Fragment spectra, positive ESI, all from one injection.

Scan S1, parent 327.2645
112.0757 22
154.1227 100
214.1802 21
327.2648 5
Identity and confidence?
The ion is C18H35N2O3+. Elutes at 428 s.
Peaks: 327.2648 C18H35N2O3+ (precursor); 214.1802 C12H24NO2+; 154.1227 C9H16NO+; 112.0757 C6H10NO+

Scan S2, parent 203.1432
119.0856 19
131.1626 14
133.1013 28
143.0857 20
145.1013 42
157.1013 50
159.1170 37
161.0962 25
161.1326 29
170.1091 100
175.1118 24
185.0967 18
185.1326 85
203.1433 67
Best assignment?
The ion is C14H19O+. Elutes at 446 s.
Peaks: 203.1433 C14H19O+ (precursor); 185.1326 C14H17+ (loss of H2O); 175.1118 C12H15O+ (loss of C2H4); 170.1091 C13H14+•; 161.1326 C12H17+ (loss of C2H2O); 161.0962 C11H13O+ (loss of C3H6); 159.1170 C12H15+ (loss of C2H4O); 157.1013 C12H13+ (loss of C2H6O); 145.1013 C11H13+ (loss of C3H6O); 143.0857 C11H11+ (loss of C3H8O); 133.1013 C10H13+ (loss of C4H6O); 119.0856 C9H11+ (loss of C5H8O)

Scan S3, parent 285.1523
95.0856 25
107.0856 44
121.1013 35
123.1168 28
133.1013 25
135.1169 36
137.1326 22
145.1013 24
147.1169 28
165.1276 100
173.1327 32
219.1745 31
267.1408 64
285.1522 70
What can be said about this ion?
Ion C15H25O3S+, likely [M+H]+ of C15H24O3S; structure open. Elutes at 440 s.
Peaks: 285.1522 C15H25O3S+ (precursor); 267.1408 C15H23O2S+ (loss of H2O); 219.1745 C15H23O+ (loss of H2O2S); 173.1327 C13H17+; 165.1276 C11H17O+; 147.1169 C11H15+; 145.1013 C11H13+; 137.1326 C10H17+; 135.1169 C10H15+; 133.1013 C10H13+; 123.1168 C9H15+; 121.1013 C9H13+; 107.0856 C8H11+; 95.0856 C7H11+

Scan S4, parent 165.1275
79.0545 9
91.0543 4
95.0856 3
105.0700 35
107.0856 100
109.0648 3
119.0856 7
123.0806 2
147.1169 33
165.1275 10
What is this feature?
The ion is C11H17O+. Elutes at 427 s.
Peaks: 165.1275 C11H17O+ (precursor); 147.1169 C11H15+ (loss of H2O); 119.0856 C9H11+ (loss of C2H6O); 107.0856 C8H11+ (loss of C3H6O); 105.0700 C8H9+ (loss of C3H8O); 79.0545 C6H7+ (loss of C5H10O)

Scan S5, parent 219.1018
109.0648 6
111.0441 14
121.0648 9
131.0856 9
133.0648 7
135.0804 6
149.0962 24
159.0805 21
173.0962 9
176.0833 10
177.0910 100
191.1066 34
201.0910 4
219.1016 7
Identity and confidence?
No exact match. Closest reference: 7,8-dihydroxy-3,5,7-trimethyl-8H-isochromen-6-one, CC1=CC2=C(C)C(=O)C(C)(O)C(O)C2=CO1 ([M+H-H2O]+ 205.0859), shifted by +14.0157 (+CH2). 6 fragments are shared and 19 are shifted. That gives C13H15O3+. Treat the relationship as a lead only. Elutes at 440 s.
Peaks: 219.1016 C13H15O3+ (precursor); 191.1066 C12H15O2+ (loss of CO); 177.0910 C11H13O2+ (loss of C2H2O); 176.0833 C11H12O2+•; 173.0962 C12H13O+ (loss of CH2O2); 159.0805 C11H11O+ (loss of C2H4O2); 149.0962 C10H13O+ (loss of C3H2O2); 135.0804 C9H11O+ (loss of C4H4O2); 133.0648 C9H9O+ (loss of C4H6O2); 131.0856 C10H11+ (loss of C3H4O3); 121.0648 C8H9O+ (loss of C5H6O2); 109.0648 C7H9O+

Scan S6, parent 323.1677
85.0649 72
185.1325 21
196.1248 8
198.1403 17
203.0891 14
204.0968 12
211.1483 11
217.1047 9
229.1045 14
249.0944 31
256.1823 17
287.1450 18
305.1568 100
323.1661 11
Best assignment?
Best ion formula, uncertain: C18H27O3S+. Elutes at 431 s.
Peaks: 323.1661 C18H27O3S+ (precursor); 305.1568 C18H25O2S+ (loss of H2O); 256.1823 C18H24O+•; 249.0944 C14H17O2S+ (loss of C4H10O); 229.1045 C15H17S+ (loss of C3H10O3); 217.1047 C14H17S+; 211.1483 C16H19+; 204.0968 C13H16S+•; 203.0891 C13H15S+; 198.1403 C15H18+•; 185.1325 C14H17+; 85.0649 C5H9O+

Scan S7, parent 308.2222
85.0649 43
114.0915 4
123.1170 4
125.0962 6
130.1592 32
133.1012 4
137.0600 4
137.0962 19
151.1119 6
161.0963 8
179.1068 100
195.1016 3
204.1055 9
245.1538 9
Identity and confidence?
The ion is C18H30NO3+. Elutes at 435 s.
Peaks: 245.1538 C16H21O2+ (loss of C2H9NO); 179.1068 C11H15O2+; 161.0963 C11H13O+; 151.1119 C10H15O+; 137.0962 C9H13O+; 130.1592 C8H20N+; 125.0962 C8H13O+; 85.0649 C5H9O+

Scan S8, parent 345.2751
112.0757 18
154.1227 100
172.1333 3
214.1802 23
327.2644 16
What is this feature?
Ion C18H37N2O4+, likely [M+H]+ of C18H36N2O4; structure open. Elutes at 428 s.
Peaks: 327.2644 C18H35N2O3+ (loss of H2O); 214.1802 C12H24NO2+; 154.1227 C9H16NO+; 112.0757 C6H10NO+

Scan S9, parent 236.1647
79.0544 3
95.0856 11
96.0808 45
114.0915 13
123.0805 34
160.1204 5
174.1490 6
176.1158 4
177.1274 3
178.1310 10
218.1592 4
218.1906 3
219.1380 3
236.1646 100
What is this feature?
The ion is C14H22NO2+. Elutes at 429 s.
Peaks: 236.1646 C14H22NO2+ (precursor); 219.1380 C14H19O2+ (loss of NH3); 177.1274 C12H17O+ (loss of C2H5NO); 123.0805 C8H11O+; 114.0915 C6H12NO+; 96.0808 C6H10N+; 95.0856 C7H11+; 79.0544 C6H7+

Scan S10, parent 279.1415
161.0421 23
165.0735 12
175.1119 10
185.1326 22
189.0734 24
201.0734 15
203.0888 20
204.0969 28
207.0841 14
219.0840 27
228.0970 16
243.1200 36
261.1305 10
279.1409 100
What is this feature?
Best ion formula, uncertain: C16H23O2S+. Elutes at 426 s.
Peaks: 279.1409 C16H23O2S+ (precursor); 261.1305 C16H21OS+ (loss of H2O); 243.1200 C16H19S+ (loss of 2 H2O); 228.0970 C15H16S+•; 219.0840 C13H15OS+ (loss of C3H8O); 207.0841 C12H15OS+ (loss of C4H8O); 204.0969 C13H16S+•; 203.0888 C13H15S+ (loss of C3H8O2); 201.0734 C13H13S+ (loss of C3H10O2); 189.0734 C12H13S+ (loss of C4H10O2); 185.1326 C14H17+ (loss of C2H6O2S); 175.1119 C12H15O+; 165.0735 C10H13S+; 161.0421 C10H9S+

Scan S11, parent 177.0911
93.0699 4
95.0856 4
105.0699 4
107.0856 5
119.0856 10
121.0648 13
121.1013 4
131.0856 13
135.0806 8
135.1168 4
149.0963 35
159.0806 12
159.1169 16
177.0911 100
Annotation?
The ion is C11H13O2+. May be an in-source fragment of S5. Elutes at 442 s.
Peaks: 177.0911 C11H13O2+ (precursor); 159.0806 C11H11O+ (loss of H2O); 149.0963 C10H13O+ (loss of CO); 135.0806 C9H11O+ (loss of C2H2O); 131.0856 C10H11+ (loss of CH2O2); 121.1013 C9H13+ (loss of C2O2); 121.0648 C8H9O+ (loss of C3H4O); 119.0856 C9H11+ (loss of C2H2O2); 107.0856 C8H11+ (loss of C3H2O2); 105.0699 C8H9+ (loss of C3H4O2); 95.0856 C7H11+ (loss of C4H2O2); 93.0699 C7H9+ (loss of C4H4O2)

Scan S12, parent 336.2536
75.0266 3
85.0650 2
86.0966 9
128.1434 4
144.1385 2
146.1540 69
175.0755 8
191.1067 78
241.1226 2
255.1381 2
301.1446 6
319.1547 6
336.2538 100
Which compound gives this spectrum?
The ion is C20H34NO3+. Elutes at 427 s.
Peaks: 336.2538 C20H34NO3+ (precursor); 191.1067 C12H15O2+; 175.0755 C11H11O2+; 146.1540 C8H20NO+; 128.1434 C8H18N+; 86.0966 C5H12N+

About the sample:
Source given for the study: environmental samples
Acquired on: Q Exactive
Study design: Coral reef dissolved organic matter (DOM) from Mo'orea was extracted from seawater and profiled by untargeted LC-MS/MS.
Material: seawater DOM (PPL extract)
Method: Q Exactive LC-MS/MS, PPL extract
Setting: coral reef, Mo'orea
Project: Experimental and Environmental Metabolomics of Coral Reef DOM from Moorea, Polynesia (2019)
